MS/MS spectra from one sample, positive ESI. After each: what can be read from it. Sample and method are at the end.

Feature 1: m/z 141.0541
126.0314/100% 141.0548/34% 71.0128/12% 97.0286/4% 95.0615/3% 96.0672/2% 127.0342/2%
C7H9O3+; most likely C7H8O3 as [M+H]+. No structure assigned. Class: Pyrans. Confidence 0.99. RT = 2.4 min.
Annotated peaks: 71.0128 = C3H3O2+ (C4H6O lost); 126.0314 = C6H6O3+•; 141.0548 = precursor
Structure candidates for C7H8O3 [M+H]+, most likely first: 0.47 Ethyl maltol, CCc1occc(=O)c1O; 0.14 3-Methoxy-2-methyl-4H-pyran-4-one, COc1c(C)occc1=O; 0.10 3-ethyl-5-hydroxypyran-4-one, CCc1cocc(O)c1=O; 0.29 something else

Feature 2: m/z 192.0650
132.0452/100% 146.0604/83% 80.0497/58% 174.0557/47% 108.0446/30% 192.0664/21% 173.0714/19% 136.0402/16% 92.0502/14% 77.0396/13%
C10H10NO3+; most likely C10H9NO3 as [M+H]+. No structure assigned. Confidence 0.84. RT = 2.4 min.
Annotated peaks: 77.0396 = C6H5+ (C4H5NO3 lost); 80.0497 = C5H6N+ (C5H4O3 lost); 92.0502 = C6H6N+ (C4H4O3 lost); 108.0446 = C6H6NO+ (C4H4O2 lost); 132.0452 = C8H6NO+ (C2H4O2 lost); 136.0402 = C7H6NO2+ (C3H4O lost); 146.0604 = C9H8NO+ (CH2O2 lost); 174.0557 = C10H8NO2+ (H2O lost); 192.0664 = precursor

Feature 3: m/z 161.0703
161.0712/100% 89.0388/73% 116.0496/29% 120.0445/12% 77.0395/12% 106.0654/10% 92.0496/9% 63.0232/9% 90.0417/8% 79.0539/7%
C9H9N2O+; most likely C9H8N2O as [M+H]+. No structure assigned. Confidence 0.98. RT = 2.5 min.
Annotated peaks: 63.0232 = C5H3+ (C4H6N2O lost); 77.0395 = C6H5+ (C3H4N2O lost); 79.0539 = C6H7+ (C3H2N2O lost); 89.0388 = C7H5+ (C2H4N2O lost); 92.0496 = C6H6N+ (C3H3NO lost); 106.0654 = C7H8N+ (C2HNO lost); 116.0496 = C8H6N+ (CH3NO lost); 120.0445 = C7H6NO+ (C2H3N lost); 161.0712 = precursor

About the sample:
Sample origin: Penicillium chrysogenum
Mass spectrometer: impact II
Preparation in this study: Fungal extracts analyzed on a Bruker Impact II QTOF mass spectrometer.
Sample: material: fungal extract
Dataset: Set of Amazonian fungal strains part 3
